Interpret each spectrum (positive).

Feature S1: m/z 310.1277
85.028:100[C4H5O2+] 149.023:18[C8H5O3+] 167.034:19[C8H7O4+] 251.055:26[C12H11O6+ (loss of C3H9N)] 310.128:22[C15H20NO6+ precursor]
Interpretation: Ion formula C15H20NO6+; adduct and structure open. Confidence 0.94. Eluted at 2.3 min.

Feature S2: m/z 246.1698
56.050:5[C3H6N+] 71.086:9[C5H11+] 82.065:5[C5H8N+] 83.060:12 84.044:26[C4H6NO+] 94.065:6[C6H8N+] 99.080:7[C6H11O+] 101.071:6 116.107:13[C6H14NO+] 129.066:30 130.050:100[C5H8NO3+] 131.053:11 147.076:28 180.138:6[C11H18NO+ (loss of CH6O3)] 192.138:19[C12H18NO+ (loss of 3 H2O)] 198.149:17[C11H20NO2+ (loss of CH4O2)] 210.149:43[C12H20NO2+ (loss of 2 H2O)] 228.159:20[C12H22NO3+ (loss of H2O)]
Interpretation: Ion formula C12H24NO4+; adduct and structure open. Confidence 0.99. Eluted at 2.3 min.

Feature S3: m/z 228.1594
56.050:16[C3H6N+] 67.055:13[C5H7+] 70.065:18[C4H8N+] 81.070:15[C6H9+] 82.065:18[C5H8N+] 84.044:31[C4H6NO+] 86.097:15[C5H12N+] 91.054:15[C7H7+] 93.070:16[C7H9+] 94.065:24[C6H8N+] 105.070:15[C8H9+] 130.050:56[C5H8NO3+ (loss of C7H14)] 133.101:19[C10H13+ (loss of C2H9NO3)] 147.117:20[C11H15+ (loss of CH7NO3)] 158.988:13 164.143:28[C11H18N+ (loss of CH2O2 + H2O)] 175.112:13[C12H15O+ (loss of 2 H2O + NH3)] 180.138:17[C11H18NO+ (loss of CH4O2)] 192.138:69[C12H18NO+ (loss of 2 H2O)] 198.149:33[C11H20NO2+ (loss of CH2O)] 210.149:100[C12H20NO2+ (loss of H2O)] 228.159:68[C12H22NO3+ precursor]
Interpretation: Ion formula C12H22NO3+; adduct and structure open. Confidence 1.00. Eluted at 2.3 min.

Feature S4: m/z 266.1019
84.044:34[C4H6NO+] 85.028:8[C4H5O2+] 91.054:40[C7H7+ benzyl/tropylium] 102.055:23[C4H8NO2+] 130.050:100[C5H8NO3+] 148.060:36[C5H10NO4+ (*NC(CCC(=O)O)C(=O)O)]
Interpretation: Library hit: N-Phenylacetylglutamic acid; C13H15NO5; [M+H]+; O=C(O)CCC(NC(=O)Cc1ccccc1)C(=O)O. (Organic acids and derivatives > Carboxylic acids and derivatives). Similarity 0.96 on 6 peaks. Eluted at 2.3 min.

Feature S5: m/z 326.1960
60.081:9[C3H10N+] 79.054:4[C6H7+] 85.028:100[C4H5O2+] 91.054:7[C7H7+] 93.070:5[C7H9+] 105.070:5[C8H9+] 116.071:4[C5H10NO2+] 119.086:35[C9H11+] 123.053:5 133.048:4 144.102:4[C7H14NO2+] 147.080:34[C10H11O+] 152.032:4 155.118:5 165.091:9[C10H13O2+] 183.113:11 238.016:6 266.149:6 309.083:5 326.196:46[C17H28NO5+ precursor]
Interpretation: Fragments are those of a acylcarnitine. Mass fits CAR 10:3;O, C17H27NO5, as [M+H]+. The places of the oxygens and of any double bond are not determined. Eluted at 2.3 min.

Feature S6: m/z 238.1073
56.050:18[C3H6N+] 61.040:15 70.065:5 74.060:56[C3H8NO+] 91.054:75[C7H7+] 95.086:9 102.055:77[C4H8NO2+] 109.065:5 114.066:10 120.066:100[C4H10NO3+] 160.075:5 164.071:5 164.107:7 174.092:6[C11H12NO+ (loss of CH2O2 + H2O)] 177.968:10 178.085:7 179.070:5 192.101:12[C11H14NO2+ (loss of CH2O2)] 202.086:5[C12H12NO2+ (loss of 2 H2O)] 210.004:7 220.097:13[C12H14NO3+ (loss of H2O)] 238.108:15[C12H16NO4+ precursor]
Interpretation: Level 3: C12H15NO4 | [M+H]+ | CC(O)C(NC(=O)Cc1ccccc1)C(=O)O or isomer. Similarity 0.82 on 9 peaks. Eluted at 2.3 min.

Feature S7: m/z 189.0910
55.055:7[C4H7+] 61.040:24 83.086:26 84.044:6 84.089:9 86.060:12 91.054:13[C7H7+ (loss of C5H6O2)] 105.070:9[C8H9+ (loss of C4H4O2)] 111.080:9 114.055:5 119.085:9[C9H11+ (loss of C3H2O2)] 129.055:7 129.070:6[C10H9+ (loss of C2H4O2)] 129.091:15 130.050:13 133.101:18[C10H13+ (loss of C2O2)] 143.086:18[C11H11+ (loss of CH2O2)] 147.025:12 147.080:18[C10H11O+ (loss of C2H2O)] 161.096:100[C11H13O+ (loss of CO)] 171.080:12[C12H11O+ (loss of H2O)] 189.091:51[C12H13O2+ precursor]
Interpretation: Ion formula C12H13O2+; adduct and structure open. Confidence 1.00. Eluted at 2.3 min.

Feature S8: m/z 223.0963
61.040:6 91.054:6[C7H7+] 103.054:4[C8H7+] 117.070:4[C9H9+] 119.049:10[C8H7O+] 131.049:49[C9H7O+ (loss of C3H8O3)] 137.060:14[C8H9O2+ (loss of C4H6O2)] 145.065:6[C10H9O+ (loss of C2H6O3)] 147.044:100[C9H7O2+ (loss of C3H8O2)] 148.047:22 159.081:4[C11H11O+ (loss of CH2O2 + H2O)] 163.003:6 163.075:38[C10H11O2+ (loss of C2H4O2)] 177.090:5[C11H13O2+ (loss of CH2O2)] 178.099:6 205.085:6[C12H13O3+ (loss of H2O)] 223.093:10
Interpretation: Ion formula C12H15O4+; adduct and structure open. Confidence 1.00. Eluted at 2.3 min.

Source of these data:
Organism: Homo sapiens
Instrument: Q Exactive
Preparation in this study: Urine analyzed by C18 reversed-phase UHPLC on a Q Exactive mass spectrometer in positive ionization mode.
Clinical group: type 1 diabetes
Material: urine
Method: C18 RP-UHPLC positive mode, Q Exactive
Study: SEED Grants - - Urine
Accession: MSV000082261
